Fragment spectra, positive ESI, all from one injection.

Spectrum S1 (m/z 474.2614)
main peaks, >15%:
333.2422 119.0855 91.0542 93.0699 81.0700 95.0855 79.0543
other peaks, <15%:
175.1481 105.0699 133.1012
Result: lysophosphatidylethanolamine; LPE 18:4; C23H40NO7P; [M+H]+. It comes off at 4.3 min.
Fragment ions: 79.0543 = C6H7+ | 81.0700 = C6H9+ | 91.0542 = C7H7+ | 93.0699 = C7H9+ | 95.0855 = C7H11+ | 105.0699 = C8H9+ | 119.0855 = C9H11+ | 133.1012 = C10H13+ | 175.1481 = C13H19+ | 333.2422 = C21H33O3+

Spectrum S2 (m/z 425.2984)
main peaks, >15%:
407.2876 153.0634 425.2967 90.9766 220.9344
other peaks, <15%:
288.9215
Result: Likely formula C21H42N2O5 ([M+Na]+, ion C21H42N2NaO5+). Another ion of the same compound would help confirm this. It comes off at 4.3 min.
Fragment ions: 153.0634 = C5H10N2NaO2+ | 407.2876 = C21H40N2NaO4+ loss of H2O | 425.2967 = precursor

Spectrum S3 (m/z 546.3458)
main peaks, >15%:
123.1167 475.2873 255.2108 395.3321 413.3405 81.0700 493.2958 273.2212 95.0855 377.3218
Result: Likely formula C28H48O7S ([M+NH4]+, ion C28H52NO7S+). It comes off at 4.3 min.
Fragment ions: 81.0700 = C6H9+ | 95.0855 = C7H11+ | 123.1167 = C9H15+ | 255.2108 = C19H27+ | 273.2212 = C19H29O+ | 377.3218 = C25H45S+ | 395.3321 = C25H47OS+ | 475.2873 = C28H43O4S+ loss of H9NO3 | 493.2958 = C28H45O5S+ loss of 2 H2O + NH3

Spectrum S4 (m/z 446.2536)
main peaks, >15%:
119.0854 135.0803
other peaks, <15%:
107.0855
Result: Likely formula C25H32O6 ([M+NH4]+, ion C25H36NO6+). It comes off at 4.3 min.
Fragment ions: 107.0855 = C8H11+ | 119.0854 = C9H11+ | 135.0803 = C9H11O+
Candidates for C25H32O6 [M+NH4]+, with the chance of each: 0.13 Cc1ccc(C2OC(C(O)CO)C3OC(c4ccc(C)c(C)c4)OC(C)C3O2)cc1C | 0.09 Cc1ccc(C2OC3COC(c4ccc(C(C)C)cc4)OC3C(C(O)CO)O2)cc1C | 0.05 Cc1ccc(C2OCC3OC(c4ccc(C(C)C)cc4)OC(C(O)CO)C3O2)cc1C | 0.73 other

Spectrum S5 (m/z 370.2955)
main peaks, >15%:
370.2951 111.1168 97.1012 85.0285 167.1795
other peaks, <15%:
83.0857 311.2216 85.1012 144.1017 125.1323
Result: Level 3: CAR 14:1 | C21H39NO4 | [M+H]+. It comes off at 4.4 min.
Fragment ions: 83.0857 = C6H11+ | 85.0285 = C4H5O2+ | 85.1012 = C6H13+ | 97.1012 = C7H13+ | 111.1168 = C8H15+ | 125.1323 = C9H17+ | 144.1017 = C7H14NO2+ | 167.1795 = C12H23+ | 311.2216 = C18H31O4+ loss of C3H9N | 370.2951 = precursor

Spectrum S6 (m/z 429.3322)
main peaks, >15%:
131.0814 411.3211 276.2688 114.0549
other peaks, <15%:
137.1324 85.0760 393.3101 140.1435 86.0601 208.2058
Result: Likely formula C23H44N2O5 ([M+H]+, ion C23H45N2O5+). It comes off at 4.4 min.
Fragment ions: 85.0760 = C4H9N2+ | 86.0601 = C4H8NO+ | 114.0549 = C5H8NO2+ | 131.0814 = C5H11N2O2+ | 137.1324 = C10H17+ | 140.1435 = C9H18N+ | 208.2058 = C14H26N+ | 276.2688 = C19H34N+ | 393.3101 = C23H41N2O3+ loss of 2 H2O | 411.3211 = C23H43N2O4+ loss of H2O

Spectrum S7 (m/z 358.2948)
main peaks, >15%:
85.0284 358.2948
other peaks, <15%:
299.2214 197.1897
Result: [M+H]+ of CAR 13:0, C20H39NO4 (rule-based lipid annotation). Branching and the place of the chain on the backbone are not determined. It comes off at 4.4 min.
Fragment ions: 85.0284 = C4H5O2+ | 197.1897 = C13H25O+ | 299.2214 = C17H31O4+ loss of C3H9N | 358.2948 = precursor

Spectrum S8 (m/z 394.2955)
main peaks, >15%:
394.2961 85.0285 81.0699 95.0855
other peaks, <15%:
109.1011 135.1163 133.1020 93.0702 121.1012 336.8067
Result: Ion formula C23H40NO4+; adduct and structure open. Class: Fatty Acyls. It comes off at 4.4 min.
Fragment ions: 81.0699 = C6H9+ | 85.0285 = C4H5O2+ | 93.0702 = C7H9+ | 95.0855 = C7H11+ | 109.1011 = C8H13+ | 121.1012 = C9H13+ | 133.1020 = C10H13+ | 135.1163 = C10H15+ | 394.2961 = precursor

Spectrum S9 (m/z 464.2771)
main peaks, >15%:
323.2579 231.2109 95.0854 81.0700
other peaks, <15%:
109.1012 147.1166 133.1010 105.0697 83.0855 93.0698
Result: Level 3: LPE 17:2 | C22H42NO7P | [M+H]+. It comes off at 4.6 min.
Fragment ions: 81.0700 = C6H9+ | 83.0855 = C6H11+ | 93.0698 = C7H9+ | 95.0854 = C7H11+ | 105.0697 = C8H9+ | 109.1012 = C8H13+ | 133.1010 = C10H13+ | 147.1166 = C11H15+ | 231.2109 = C17H27+ | 323.2579 = C20H35O3+

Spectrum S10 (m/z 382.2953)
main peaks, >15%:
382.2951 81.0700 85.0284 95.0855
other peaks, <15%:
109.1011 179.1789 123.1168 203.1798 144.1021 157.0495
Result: Lipid: CAR 15:2 (C22H39NO4, [M+H]+). Double-bond position and branching are not determined. It comes off at 4.6 min.
Fragment ions: 81.0700 = C6H9+ | 85.0284 = C4H5O2+ | 95.0855 = C7H11+ | 109.1011 = C8H13+ | 123.1168 = C9H15+ | 144.1021 = C7H14NO2+ | 157.0495 = C7H9O4+ | 179.1789 = C13H23+ | 203.1798 = C15H23+ | 382.2951 = precursor

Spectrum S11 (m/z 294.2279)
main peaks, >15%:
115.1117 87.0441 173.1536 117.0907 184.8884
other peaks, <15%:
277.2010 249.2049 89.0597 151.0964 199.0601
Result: Likely formula C14H28O5 ([M+NH4]+, ion C14H32NO5+). It comes off at 4.6 min.
Fragment ions: 87.0441 = C4H7O2+ | 89.0597 = C4H9O2+ | 115.1117 = C7H15O+ | 117.0907 = C6H13O2+ | 151.0964 = C6H15O4+ | 173.1536 = C10H21O2+ | 249.2049 = C13H29O4+ loss of CH3NO | 277.2010 = C14H29O5+ loss of NH3
Candidates for C14H28O5 [M+NH4]+, with the chance of each: 0.09 2-[2-(2-butoxypropoxy)propoxy]propyl formate, CCCCOC(C)COC(C)COC(C)COC=O | 0.07 CCCCOCC(C)OCC(C)OCC(C)OC=O (in silico) | 0.03 CCCCOCCCOCCCOCCCOC=O (in silico) | 0.03 2-[2-(2-butan-2-yloxypropoxy)propoxy]propyl formate, CCC(C)OC(C)COC(C)COC(C)COC=O | 0.78 other

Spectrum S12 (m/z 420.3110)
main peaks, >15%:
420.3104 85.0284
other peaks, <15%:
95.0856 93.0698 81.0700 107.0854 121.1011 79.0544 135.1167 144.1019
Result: [M+H]+ of CAR 18:4, C25H41NO4 (rule-based lipid annotation). The chain is known only by its carbons and double bonds. It comes off at 4.6 min.
Fragment ions: 79.0544 = C6H7+ | 81.0700 = C6H9+ | 85.0284 = C4H5O2+ | 93.0698 = C7H9+ | 95.0856 = C7H11+ | 107.0854 = C8H11+ | 121.1011 = C9H13+ | 135.1167 = C10H15+ | 144.1019 = C7H14NO2+ | 420.3104 = precursor

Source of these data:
Organism: Tunicata
Mass spectrometer: 6545 Q-TOF LC/MS
Preparation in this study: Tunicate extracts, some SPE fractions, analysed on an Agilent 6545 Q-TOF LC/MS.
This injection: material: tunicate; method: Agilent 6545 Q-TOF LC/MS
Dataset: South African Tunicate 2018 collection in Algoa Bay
